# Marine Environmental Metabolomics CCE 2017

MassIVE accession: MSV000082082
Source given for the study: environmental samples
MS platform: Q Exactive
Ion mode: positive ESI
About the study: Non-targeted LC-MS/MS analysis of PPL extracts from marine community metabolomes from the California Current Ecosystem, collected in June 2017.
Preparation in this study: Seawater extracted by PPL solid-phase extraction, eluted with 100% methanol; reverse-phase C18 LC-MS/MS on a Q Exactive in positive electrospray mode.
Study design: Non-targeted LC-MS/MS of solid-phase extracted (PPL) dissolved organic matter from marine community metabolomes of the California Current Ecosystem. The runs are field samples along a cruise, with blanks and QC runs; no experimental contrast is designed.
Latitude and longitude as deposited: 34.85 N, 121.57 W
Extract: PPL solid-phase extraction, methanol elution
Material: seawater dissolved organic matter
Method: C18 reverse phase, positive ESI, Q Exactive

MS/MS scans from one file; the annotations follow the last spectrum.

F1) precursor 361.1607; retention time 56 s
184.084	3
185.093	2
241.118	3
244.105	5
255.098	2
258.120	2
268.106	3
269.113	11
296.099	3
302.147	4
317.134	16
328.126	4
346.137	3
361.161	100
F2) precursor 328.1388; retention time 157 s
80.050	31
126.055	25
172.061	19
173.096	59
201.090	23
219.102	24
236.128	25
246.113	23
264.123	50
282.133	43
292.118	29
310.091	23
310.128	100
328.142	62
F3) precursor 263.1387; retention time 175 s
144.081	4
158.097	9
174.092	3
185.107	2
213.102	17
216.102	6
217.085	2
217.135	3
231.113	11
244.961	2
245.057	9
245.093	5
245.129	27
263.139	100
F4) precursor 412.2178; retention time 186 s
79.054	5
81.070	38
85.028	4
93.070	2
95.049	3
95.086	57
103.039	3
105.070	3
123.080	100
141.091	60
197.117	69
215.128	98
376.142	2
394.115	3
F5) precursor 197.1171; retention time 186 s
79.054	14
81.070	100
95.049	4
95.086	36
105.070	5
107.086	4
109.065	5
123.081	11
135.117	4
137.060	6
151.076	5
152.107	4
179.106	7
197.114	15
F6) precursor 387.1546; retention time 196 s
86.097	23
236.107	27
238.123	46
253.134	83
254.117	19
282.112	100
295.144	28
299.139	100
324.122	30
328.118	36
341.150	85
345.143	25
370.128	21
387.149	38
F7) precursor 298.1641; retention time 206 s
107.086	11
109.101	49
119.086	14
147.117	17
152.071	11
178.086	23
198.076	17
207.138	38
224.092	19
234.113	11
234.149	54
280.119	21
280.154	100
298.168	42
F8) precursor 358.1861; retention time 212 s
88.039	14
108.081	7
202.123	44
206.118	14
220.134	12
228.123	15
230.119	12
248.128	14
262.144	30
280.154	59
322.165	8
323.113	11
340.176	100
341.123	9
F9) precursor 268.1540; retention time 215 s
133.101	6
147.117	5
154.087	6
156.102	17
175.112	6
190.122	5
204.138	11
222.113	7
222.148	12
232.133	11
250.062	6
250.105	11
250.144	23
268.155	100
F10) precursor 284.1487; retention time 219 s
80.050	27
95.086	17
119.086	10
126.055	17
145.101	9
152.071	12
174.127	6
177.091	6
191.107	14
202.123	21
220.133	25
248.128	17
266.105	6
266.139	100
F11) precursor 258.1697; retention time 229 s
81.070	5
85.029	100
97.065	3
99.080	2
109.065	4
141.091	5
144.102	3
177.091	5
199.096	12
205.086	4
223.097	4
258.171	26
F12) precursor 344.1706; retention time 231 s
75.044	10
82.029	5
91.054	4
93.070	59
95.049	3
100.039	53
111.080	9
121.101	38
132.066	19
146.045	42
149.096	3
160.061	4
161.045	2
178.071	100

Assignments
F1 (361.1607): C15H25N2O8+; most likely C15H24N2O8 as [M+H]+. No structure assigned.
Peaks: 361.161 C15H25N2O8+ (precursor); 346.137 C14H22N2O8+•; 328.126 C14H20N2O7+•; 317.134 C13H21N2O7+ (C2H4O lost); 302.147 C13H22N2O6+•; 296.099 C13H16N2O6+•; 269.113 C12H17N2O5+ (C3H8O3 lost); 268.106 C12H16N2O5+•; 258.120 C11H18N2O5+•; 255.098 C11H15N2O5+; 244.105 C10H16N2O5+•; 241.118 C11H17N2O4+; 185.093 C8H13N2O3+; 184.084 C8H12N2O3+•
Structure candidates for C15H24N2O8 [M+H]+, most likely first: 0.06 COC1=C(NC(C(=O)O)C(C)O)CC(O)(CO)CC1=NC=C(O)CO (in silico); 0.04 COC1=C(NCC(C)=O)CC(O)(CO)C(O)C1=NC(C(=O)O)C(C)O; 0.90 other
F2 (328.1388): No confident match or formula.
F3 (263.1387): Ion formula C14H19N2O3+; adduct and structure open.
Peaks: 263.139 C14H19N2O3+ (precursor); 245.129 C14H17N2O2+ (H2O lost); 231.113 C13H15N2O2+ (CH4O lost); 217.085 C13H13O3+ (CH6N2 lost); 216.102 C13H14NO2+ (CH5NO lost); 213.102 C13H13N2O+ (CH6O2 lost); 185.107 C12H13N2+ (C2H6O3 lost); 174.092 C11H12NO+ (C3H7NO2 lost); 158.097 C11H12N+; 144.081 C10H10N+
F4 (412.2178): Ion formula C17H34NO10+; adduct and structure open.
Peaks: 215.128 C11H19O4+; 197.117 C11H17O3+; 141.091 C8H13O2+; 123.080 C8H11O+; 95.086 C7H11+; 85.028 C4H5O2+; 81.070 C6H9+; 79.054 C6H7+
F5 (197.1171): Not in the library, but it fragments like Terrein (CCCC1CC(=O)C(=O)C1=O) offset by +42.0470 = +C3H6. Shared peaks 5, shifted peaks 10. So [M+H]+ of C11H16O3. The scaffold is a hypothesis. Co-elutes with F4, which gives this ion as a fragment: possibly formed in the source.
Peaks: 179.106 C11H15O2+ (H2O lost); 151.076 C9H11O2+ (C2H6O lost); 137.060 C8H9O2+ (C3H8O lost); 135.117 C10H15+ (CH2O3 lost); 123.081 C8H11O+ (C3H6O2 lost); 109.065 C7H9O+ (C4H8O2 lost); 107.086 C8H11+ (C3H6O3 lost); 95.086 C7H11+; 95.049 C6H7O+; 81.070 C6H9+; 79.054 C6H7+
F6 (387.1546): C20H23N2O6+; most likely C20H22N2O6 as [M+H]+. No structure assigned.
Peaks: 370.128 C20H20NO6+ (NH3 lost); 345.143 C18H21N2O5+ (C2H2O lost); 341.150 C19H21N2O4+ (CH2O2 lost); 328.118 C18H18NO5+ (C2H5NO lost); 324.122 C19H18NO4+ (CH5NO2 lost); 299.139 C17H19N2O3+ (C3H4O3 lost); 295.144 C18H19N2O2+ (C2H4O4 lost); 282.112 C17H16NO3+; 254.117 C16H16NO2+; 253.134 C16H17N2O+; 238.123 C16H16NO+; 236.107 C16H14NO+; 86.097 C5H12N+
F7 (298.1641): Ion formula C15H24NO5+; adduct and structure open.
Peaks: 298.168 C15H24NO5+ (precursor); 280.154 C15H22NO4+ (H2O lost); 234.149 C14H20NO2+ (CH2O2 + H2O lost); 234.113 C13H16NO3+ (C2H8O2 lost); 224.092 C11H14NO4+ (C4H10O lost); 207.138 C13H19O2+ (C2H5NO3 lost); 198.076 C9H12NO4+; 178.086 C10H12NO2+; 152.071 C8H10NO2+; 147.117 C11H15+; 119.086 C9H11+; 109.101 C8H13+; 107.086 C8H11+
F8 (358.1861): Tentative composition C17H28NO7+.
Peaks: 340.176 C17H26NO6+ (H2O lost); 322.165 C17H24NO5+ (2 H2O lost); 280.154 C15H22NO4+ (C2H6O3 lost); 262.144 C15H20NO3+ (C2H8O4 lost); 248.128 C14H18NO3+; 228.123 C11H18NO4+; 220.134 C13H18NO2+; 206.118 C12H16NO2+; 108.081 C7H10N+; 88.039 C3H6NO2+
F9 (268.1540): Ion formula C14H22NO4+; adduct and structure open.
Peaks: 268.155 C14H22NO4+ (precursor); 250.144 C14H20NO3+ (H2O lost); 232.133 C14H18NO2+ (2 H2O lost); 222.148 C13H20NO2+ (CH2O2 lost); 222.113 C12H16NO3+ (C2H6O lost); 204.138 C13H18NO+ (CH2O2 + H2O lost); 190.122 C12H16NO+ (C2H6O3 lost); 175.112 C12H15O+ (C2H7NO3 lost); 156.102 C8H14NO2+; 154.087 C8H12NO2+; 147.117 C11H15+
F10 (284.1487): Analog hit: 3-Pyrrolidineacetic acid, 2-carboxy-4-[(1Z,3E,5R)-5-carboxy-1-methyl-1,3-hexadien-1-yl]-, (2S,3S,4S)- | CC(=CC=CC(C)C(=O)O)C1CNC(C(=O)O)C1CC(=O)O | [M+H]+ | delta -27.9949 | -CO. (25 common, 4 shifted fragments) Formula C14H21NO5, [M+H]+. The link is tentative.
Peaks: 266.139 C14H20NO4+ (H2O lost); 248.128 C14H18NO3+ (2 H2O lost); 220.133 C13H18NO2+ (CH2O2 + H2O lost); 202.123 C13H16NO+ (CH6O4 lost); 191.107 C12H15O2+ (C2H7NO3 lost); 177.091 C11H13O2+; 174.127 C12H16N+; 152.071 C8H10NO2+; 126.055 C6H8NO2+; 119.086 C9H11+; 95.086 C7H11+; 80.050 C5H6N+
F11 (258.1697): [M+H]+ of CAR 6:1, C13H23NO4 (rule-based lipid annotation).
Peaks: 258.171 C13H24NO4+ (precursor); 199.096 C10H15O4+ (C3H9N lost); 177.091 C11H13O2+ (C2H11NO2 lost); 141.091 C8H13O2+; 85.029 C4H5O2+; 81.070 C6H9+
F12 (344.1706): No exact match. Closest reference: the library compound, CC(=CCNC(CCC(=O)O)C(=O)O)CCC=C(C)C(=O)O ([M+H]+ 314.1598), shifted by +30.0106 (+CH2O). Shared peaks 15, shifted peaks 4. Ion C16H26NO7+, neutral C16H25NO7. Treat the relationship as a lead only.
Peaks: 178.071 C6H12NO5+; 160.061 C6H10NO4+; 149.096 C10H13O+; 132.066 C5H10NO3+; 121.101 C9H13+; 111.080 C7H11O+; 95.049 C6H7O+; 93.070 C7H9+; 91.054 C7H7+; 75.044 C3H7O2+
